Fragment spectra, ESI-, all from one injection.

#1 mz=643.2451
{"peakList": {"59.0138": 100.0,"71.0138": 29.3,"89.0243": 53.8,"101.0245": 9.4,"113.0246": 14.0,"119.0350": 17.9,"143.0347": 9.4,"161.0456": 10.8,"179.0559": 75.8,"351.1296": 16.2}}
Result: The ion is C26H43O18-. Confidence 0.94. Energy setting: 27.5.
Peak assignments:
  59.0138 C2H3O2-
  71.0138 C3H3O2-
  89.0243 C3H5O3-
  101.0245 C4H5O3-
  113.0246 C5H5O3-
  119.0350 C4H7O4-
  143.0347 C6H7O4-
  161.0456 C6H9O5-
  179.0559 C6H11O6-
  351.1296 C14H23O10-

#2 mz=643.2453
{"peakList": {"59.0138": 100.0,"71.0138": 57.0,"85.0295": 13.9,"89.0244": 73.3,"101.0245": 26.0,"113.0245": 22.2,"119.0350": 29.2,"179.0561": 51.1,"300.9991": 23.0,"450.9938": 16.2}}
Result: The ion is C26H43O18-. Confidence 0.94. Energy setting: 27.5.
Peak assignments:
  59.0138 C2H3O2-
  71.0138 C3H3O2-
  85.0295 C4H5O2-
  89.0244 C3H5O3-
  101.0245 C4H5O3-
  113.0245 C5H5O3-
  119.0350 C4H7O4-
  179.0561 C6H11O6-

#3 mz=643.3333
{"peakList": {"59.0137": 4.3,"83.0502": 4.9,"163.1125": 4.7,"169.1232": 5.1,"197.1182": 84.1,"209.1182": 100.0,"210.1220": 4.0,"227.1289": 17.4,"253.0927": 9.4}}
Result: The ion is C32H51O13-. Confidence 0.95. Energy setting: 27.5.
Peak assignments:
  59.0137 C2H3O2-
  83.0502 C5H7O-
  163.1125 C11H15O-
  169.1232 C10H17O2-
  197.1182 C11H17O3-
  209.1182 C12H17O3-
  227.1289 C12H19O4-
  253.0927 C9H17O8-

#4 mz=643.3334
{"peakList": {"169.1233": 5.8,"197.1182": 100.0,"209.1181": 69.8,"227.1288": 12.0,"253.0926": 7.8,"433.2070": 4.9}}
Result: The ion is C32H51O13-. Confidence 0.95. Energy setting: 27.5.
Peak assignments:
  169.1233 C10H17O2-
  197.1182 C11H17O3-
  209.1181 C12H17O3-
  227.1288 C12H19O4-
  253.0926 C9H17O8-
  433.2070 C20H33O10-

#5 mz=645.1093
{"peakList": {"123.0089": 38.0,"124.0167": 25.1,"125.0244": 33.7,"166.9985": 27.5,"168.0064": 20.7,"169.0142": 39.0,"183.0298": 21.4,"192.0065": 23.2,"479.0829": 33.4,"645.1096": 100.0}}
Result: Likely formula C29H26O17 ([M-H]-, ion C29H25O17-). Confidence 0.86. Energy setting: 27.5.
Peak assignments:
  124.0167 C6H4O3-•
  125.0244 C6H5O3-
  168.0064 C7H4O5-•
  169.0142 C7H5O5-
  183.0298 C8H7O5-
  479.0829 C21H19O13-
  645.1096 C29H25O17- precursor
Structure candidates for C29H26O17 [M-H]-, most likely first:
  COc1cc(C(=O)OC2C(O)C(COC(=O)c3cc(O)c(O)c(O)c3)OC3C(OC(=O)c4cc(O)c(O)c(O)c4)C23)cc(O)c1O: 10%
  COc1cc(C(=O)OC2C(COC(=O)c3cc(O)c(O)c(O)c3)OC3c4c(cc(O)c(OC)c4O)C(=O)OC3C2O)cc(O)c1O (in silico): 4%
  none of these: 86%

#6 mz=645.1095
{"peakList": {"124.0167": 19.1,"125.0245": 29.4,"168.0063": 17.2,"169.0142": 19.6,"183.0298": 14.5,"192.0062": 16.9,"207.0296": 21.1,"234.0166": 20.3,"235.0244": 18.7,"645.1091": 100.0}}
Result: Likely formula C29H26O17 ([M-H]-, ion C29H25O17-). Confidence 1.00. Energy setting: 27.5.
Peak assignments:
  124.0167 C6H4O3-•
  125.0245 C6H5O3-
  168.0063 C7H4O5-•
  169.0142 C7H5O5-
  183.0298 C8H7O5-
  207.0296 C10H7O5-
  234.0166 C11H6O6-•
  235.0244 C11H7O6-
  645.1091 C29H25O17- precursor

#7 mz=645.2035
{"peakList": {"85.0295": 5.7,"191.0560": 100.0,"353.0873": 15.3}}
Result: Likely formula C28H38O17 ([M-H]-, ion C28H37O17-). Confidence 0.89. Energy setting: 27.5.
Peak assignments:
  85.0295 C4H5O2-
  191.0560 C7H11O6-
  353.0873 C16H17O9-

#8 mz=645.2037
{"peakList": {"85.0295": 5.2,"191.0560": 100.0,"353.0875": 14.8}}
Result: Likely formula C28H38O17 ([M-H]-, ion C28H37O17-). Confidence 0.89. Energy setting: 27.5.
Peak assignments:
  85.0295 C4H5O2-
  191.0560 C7H11O6-
  353.0875 C16H17O9-

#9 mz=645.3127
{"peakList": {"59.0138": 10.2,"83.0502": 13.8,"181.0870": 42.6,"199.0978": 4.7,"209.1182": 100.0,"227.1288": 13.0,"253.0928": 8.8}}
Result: Best ion formula, uncertain: C31H49O14-. Confidence 0.81. Energy setting: 27.5.
Peak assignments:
  59.0138 C2H3O2-
  83.0502 C5H7O-
  181.0870 C10H13O3-
  199.0978 C10H15O4-
  209.1182 C12H17O3-
  227.1288 C12H19O4-
  253.0928 C9H17O8-

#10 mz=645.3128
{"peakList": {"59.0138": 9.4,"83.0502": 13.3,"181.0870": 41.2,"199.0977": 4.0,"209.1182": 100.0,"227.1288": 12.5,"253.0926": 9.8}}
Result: Best ion formula, uncertain: C31H49O14-. Confidence 0.81. Energy setting: 27.5.
Peak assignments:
  59.0138 C2H3O2-
  83.0502 C5H7O-
  181.0870 C10H13O3-
  199.0977 C10H15O4-
  209.1182 C12H17O3-
  227.1288 C12H19O4-
  253.0926 C9H17O8-

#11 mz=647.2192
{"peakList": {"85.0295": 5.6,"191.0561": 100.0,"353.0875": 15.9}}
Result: Likely formula C28H40O17 ([M-H]-, ion C28H39O17-). Confidence 0.76. Energy setting: 27.5.
Peak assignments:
  85.0295 C4H5O2-
  191.0561 C7H11O6-
  353.0875 C16H17O9-

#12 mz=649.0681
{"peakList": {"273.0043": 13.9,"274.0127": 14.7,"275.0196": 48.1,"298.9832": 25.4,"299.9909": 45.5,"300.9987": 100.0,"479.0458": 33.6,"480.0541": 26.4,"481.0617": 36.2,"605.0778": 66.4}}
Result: Likely formula C27H22O19 ([M-H]-, ion C27H21O19-). Confidence 1.00. Energy setting: 27.5.
Peak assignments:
  275.0196 C13H7O7-
  479.0458 C20H15O14-
  480.0541 C20H16O14-•
  481.0617 C20H17O14-
  605.0778 C26H21O17- loss of CO2

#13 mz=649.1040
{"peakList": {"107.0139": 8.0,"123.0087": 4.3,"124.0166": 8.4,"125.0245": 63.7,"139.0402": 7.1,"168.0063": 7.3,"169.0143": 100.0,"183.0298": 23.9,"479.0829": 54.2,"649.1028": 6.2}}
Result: Level 3: related to the [M-H]- ion of 1,2,6-Trigalloylglucose, O=C(OCC1OC(OC(=O)c2cc(O)c(O)c(O)c2)C(OC(=O)c2cc(O)c(O)c(O)c2)C(O)C1O)c1cc(O)c(O)c(O)c1, with +CH2 (+14.0157 Da). 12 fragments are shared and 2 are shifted. Formula C28H26O18, [M-H]-. Suggests one more CH2 (methylated form or homolog). Treat the relationship as a lead only. Energy setting: 27.5.
Peak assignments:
  125.0245 C6H5O3-
  139.0402 C7H7O3-
  169.0143 C7H5O5-
  183.0298 C8H7O5-
  479.0829 C21H19O13-
  649.1028 C28H25O18- precursor

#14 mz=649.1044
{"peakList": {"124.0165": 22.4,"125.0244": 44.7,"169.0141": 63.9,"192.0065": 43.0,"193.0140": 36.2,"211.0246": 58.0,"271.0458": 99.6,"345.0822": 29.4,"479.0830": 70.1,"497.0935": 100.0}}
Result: Likely formula C28H26O18 ([M-H]-, ion C28H25O18-). Confidence 0.99. Energy setting: 27.5.
Peak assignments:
  124.0165 C6H4O3-•
  125.0244 C6H5O3-
  169.0141 C7H5O5-
  193.0140 C9H5O5-
  211.0246 C9H7O6-
  271.0458 C11H11O8-
  345.0822 C14H17O10-
  479.0830 C21H19O13-
  497.0935 C21H21O14-

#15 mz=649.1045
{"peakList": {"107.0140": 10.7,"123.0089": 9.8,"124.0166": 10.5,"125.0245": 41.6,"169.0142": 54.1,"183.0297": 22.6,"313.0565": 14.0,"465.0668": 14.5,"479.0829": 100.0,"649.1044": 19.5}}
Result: The ion is C28H25O18-. Confidence 1.00. Energy setting: 27.5.
Peak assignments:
  124.0166 C6H4O3-•
  125.0245 C6H5O3-
  169.0142 C7H5O5-
  183.0297 C8H7O5-
  313.0565 C13H13O9-
  465.0668 C20H17O13-
  479.0829 C21H19O13-
  649.1044 C28H25O18- precursor

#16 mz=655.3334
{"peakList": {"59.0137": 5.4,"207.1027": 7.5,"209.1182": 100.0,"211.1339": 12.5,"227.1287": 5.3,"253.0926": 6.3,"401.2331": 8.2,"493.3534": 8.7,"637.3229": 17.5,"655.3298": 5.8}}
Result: The ion is C33H51O13-. Confidence 0.95. Energy setting: 27.5.
Peak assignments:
  59.0137 C2H3O2-
  207.1027 C12H15O3-
  209.1182 C12H17O3-
  211.1339 C12H19O3-
  227.1287 C12H19O4-
  253.0926 C9H17O8-
  401.2331 C24H33O5-
  493.3534 C29H49O6-
  637.3229 C33H49O12- loss of H2O
  655.3298 C33H51O13- precursor

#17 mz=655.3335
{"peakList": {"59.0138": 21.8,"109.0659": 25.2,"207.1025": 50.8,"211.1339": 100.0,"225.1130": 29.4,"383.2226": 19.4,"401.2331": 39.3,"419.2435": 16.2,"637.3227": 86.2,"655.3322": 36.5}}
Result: Best ion formula, uncertain: C33H51O13-. Confidence 0.81. Energy setting: 27.5.
Peak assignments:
  59.0138 C2H3O2-
  109.0659 C7H9O-
  207.1025 C12H15O3-
  211.1339 C12H19O3-
  225.1130 C12H17O4-
  383.2226 C24H31O4-
  401.2331 C24H33O5-
  419.2435 C24H35O6-
  637.3227 C33H49O12- loss of H2O
  655.3322 C33H51O13- precursor

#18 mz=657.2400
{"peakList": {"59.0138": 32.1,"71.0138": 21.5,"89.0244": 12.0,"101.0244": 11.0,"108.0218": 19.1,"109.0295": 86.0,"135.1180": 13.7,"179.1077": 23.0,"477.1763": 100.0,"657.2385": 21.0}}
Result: Best ion formula, uncertain: C30H41O16-. Confidence 0.89. Energy setting: 27.5.
Peak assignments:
  59.0138 C2H3O2-
  71.0138 C3H3O2-
  89.0244 C3H5O3-
  101.0244 C4H5O3-
  108.0218 C6H4O2-•
  109.0295 C6H5O2-
  135.1180 C10H15-
  179.1077 C11H15O2-
  477.1763 C24H29O10-
  657.2385 C30H41O16- precursor

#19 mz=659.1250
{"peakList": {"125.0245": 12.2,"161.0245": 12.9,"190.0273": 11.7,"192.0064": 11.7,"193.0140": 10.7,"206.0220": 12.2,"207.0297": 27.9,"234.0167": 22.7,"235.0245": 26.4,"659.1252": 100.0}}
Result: Best ion formula, uncertain: C30H27O17-. Confidence 0.61. Energy setting: 27.5.
Peak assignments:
  125.0245 C6H5O3-
  161.0245 C9H5O3-
  190.0273 C10H6O4-•
  193.0140 C9H5O5-
  206.0220 C10H6O5-•
  207.0297 C10H7O5-
  234.0167 C11H6O6-•
  235.0245 C11H7O6-
  659.1252 C30H27O17- precursor

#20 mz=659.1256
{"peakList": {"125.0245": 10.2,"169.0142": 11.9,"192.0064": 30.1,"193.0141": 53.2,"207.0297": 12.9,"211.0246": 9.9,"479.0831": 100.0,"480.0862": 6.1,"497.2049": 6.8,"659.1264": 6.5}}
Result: Likely formula C30H28O17 ([M-H]-, ion C30H27O17-). Confidence 0.99. Energy setting: 27.5.
Peak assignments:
  125.0245 C6H5O3-
  169.0142 C7H5O5-
  193.0141 C9H5O5-
  207.0297 C10H7O5-
  211.0246 C9H7O6-
  479.0831 C21H19O13-
  659.1264 C30H27O17- precursor
Structure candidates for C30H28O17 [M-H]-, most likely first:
  COc1cc(C(=O)Oc2cc(C(=O)OCC3OC4c5c(cc(O)c(OC)c5O)C(=O)OC4C(O)C3O)cc(O)c2O)cc(OC)c1O (in silico): 12%
  none of these: 88%

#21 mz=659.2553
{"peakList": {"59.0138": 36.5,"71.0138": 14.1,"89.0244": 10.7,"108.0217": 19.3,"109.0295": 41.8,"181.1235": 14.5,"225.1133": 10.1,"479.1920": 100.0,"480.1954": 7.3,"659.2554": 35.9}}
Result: Best ion formula, uncertain: C30H43O16-. Confidence 0.70. Energy setting: 27.5.
Peak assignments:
  59.0138 C2H3O2-
  71.0138 C3H3O2-
  89.0244 C3H5O3-
  108.0217 C6H4O2-•
  109.0295 C6H5O2-
  181.1235 C11H17O2-
  225.1133 C12H17O4-
  479.1920 C24H31O10-
  659.2554 C30H43O16- precursor

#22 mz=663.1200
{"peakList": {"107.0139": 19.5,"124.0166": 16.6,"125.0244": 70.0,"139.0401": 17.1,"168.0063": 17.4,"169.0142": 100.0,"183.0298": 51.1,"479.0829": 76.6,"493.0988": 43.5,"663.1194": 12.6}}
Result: The ion is C29H27O18-. Confidence 1.00. Energy setting: 27.5.
Peak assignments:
  124.0166 C6H4O3-•
  125.0244 C6H5O3-
  139.0401 C7H7O3-
  168.0063 C7H4O5-•
  169.0142 C7H5O5-
  183.0298 C8H7O5-
  479.0829 C21H19O13-
  493.0988 C22H21O13-
  663.1194 C29H27O18- precursor

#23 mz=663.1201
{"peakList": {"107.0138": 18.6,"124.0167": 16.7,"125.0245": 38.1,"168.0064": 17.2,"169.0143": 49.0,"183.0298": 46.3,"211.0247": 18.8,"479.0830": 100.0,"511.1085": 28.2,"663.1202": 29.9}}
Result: The ion is C29H27O18-. Confidence 1.00. Energy setting: 27.5.
Peak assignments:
  124.0167 C6H4O3-•
  125.0245 C6H5O3-
  168.0064 C7H4O5-•
  169.0143 C7H5O5-
  183.0298 C8H7O5-
  211.0247 C9H7O6-
  479.0830 C21H19O13-
  511.1085 C22H23O14-
  663.1202 C29H27O18- precursor

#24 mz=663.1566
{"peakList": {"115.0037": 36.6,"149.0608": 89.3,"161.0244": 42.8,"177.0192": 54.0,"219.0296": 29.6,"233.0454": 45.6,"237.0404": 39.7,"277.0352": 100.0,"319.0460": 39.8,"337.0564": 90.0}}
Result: Likely formula C30H32O17 ([M-H]-, ion C30H31O17-). Confidence 0.90. Energy setting: 27.5.
Peak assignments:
  115.0037 C4H3O4-
  149.0608 C9H9O2-
  161.0244 C9H5O3-
  177.0192 C9H5O4-
  219.0296 C11H7O5-
  233.0454 C12H9O5-
  237.0404 C11H9O6-
  277.0352 C13H9O7-
  319.0460 C15H11O8-
  337.0564 C15H13O9-

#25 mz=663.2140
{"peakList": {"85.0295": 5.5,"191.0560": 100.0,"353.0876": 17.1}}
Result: Best ion formula, uncertain: C28H39O18-. Confidence 0.71. Energy setting: 27.5.
Peak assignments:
  85.0295 C4H5O2-
  191.0560 C7H11O6-
  353.0876 C16H17O9-

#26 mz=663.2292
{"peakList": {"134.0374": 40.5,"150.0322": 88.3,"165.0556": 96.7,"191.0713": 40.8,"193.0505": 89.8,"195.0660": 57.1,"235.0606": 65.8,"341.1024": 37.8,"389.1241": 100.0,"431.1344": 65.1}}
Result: Best ion formula, uncertain: C32H39O15-. Confidence 0.81. Energy setting: 27.5.
Peak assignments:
  134.0374 C8H6O2-•
  150.0322 C8H6O3-•
  165.0556 C9H9O3-
  191.0713 C11H11O3-
  193.0505 C10H9O4-
  195.0660 C10H11O4-
  235.0606 C12H11O5-
  341.1024 C19H17O6-
  389.1241 C20H21O8-
  431.1344 C22H23O9-

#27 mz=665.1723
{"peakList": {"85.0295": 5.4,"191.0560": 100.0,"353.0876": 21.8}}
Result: Likely formula C30H34O17 ([M-H]-, ion C30H33O17-). Confidence 0.83. Energy setting: 27.5.
Peak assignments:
  85.0295 C4H5O2-
  191.0560 C7H11O6-
  353.0876 C16H17O9-

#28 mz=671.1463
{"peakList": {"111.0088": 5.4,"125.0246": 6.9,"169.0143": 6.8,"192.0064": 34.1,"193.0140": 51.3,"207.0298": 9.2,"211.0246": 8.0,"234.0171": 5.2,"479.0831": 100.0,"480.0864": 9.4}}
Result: Likely formula C27H30O17 ([M+HCOO]-, ion C28H31O19-). Confidence 0.83. Energy setting: 27.5.
Peak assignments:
  111.0088 C5H3O3-
  125.0246 C6H5O3-
  169.0143 C7H5O5-
  193.0140 C9H5O5-
  207.0298 C10H7O5-
  211.0246 C9H7O6-
  479.0831 C21H19O13-

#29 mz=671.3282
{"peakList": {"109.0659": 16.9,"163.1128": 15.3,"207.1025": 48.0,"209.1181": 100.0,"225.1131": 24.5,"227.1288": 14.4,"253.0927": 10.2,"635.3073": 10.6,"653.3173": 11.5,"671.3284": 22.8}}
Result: Likely formula C33H52O14 ([M-H]-, ion C33H51O14-). Confidence 0.81. Energy setting: 27.5.
Peak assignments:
  109.0659 C7H9O-
  163.1128 C11H15O-
  207.1025 C12H15O3-
  209.1181 C12H17O3-
  225.1131 C12H17O4-
  227.1288 C12H19O4-
  253.0927 C9H17O8-
  635.3073 C33H47O12- loss of 2 H2O
  653.3173 C33H49O13- loss of H2O
  671.3284 C33H51O14- precursor

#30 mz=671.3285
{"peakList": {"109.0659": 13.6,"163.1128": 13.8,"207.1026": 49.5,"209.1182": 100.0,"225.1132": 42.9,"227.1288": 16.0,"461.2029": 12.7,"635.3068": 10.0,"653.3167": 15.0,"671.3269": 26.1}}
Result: Likely formula C33H52O14 ([M-H]-, ion C33H51O14-). Confidence 0.81. Energy setting: 27.5.
Peak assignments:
  109.0659 C7H9O-
  163.1128 C11H15O-
  207.1026 C12H15O3-
  209.1182 C12H17O3-
  225.1132 C12H17O4-
  227.1288 C12H19O4-
  461.2029 C21H33O11-
  635.3068 C33H47O12- loss of 2 H2O
  653.3167 C33H49O13- loss of H2O
  671.3269 C33H51O14- precursor

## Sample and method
Source given for the study: Bergenia purpurascens
Mass spectrometer: Q Exactive
Dataset: Reference metabolome of Bergenia purpurascens, several tissues, redundant spectra removed
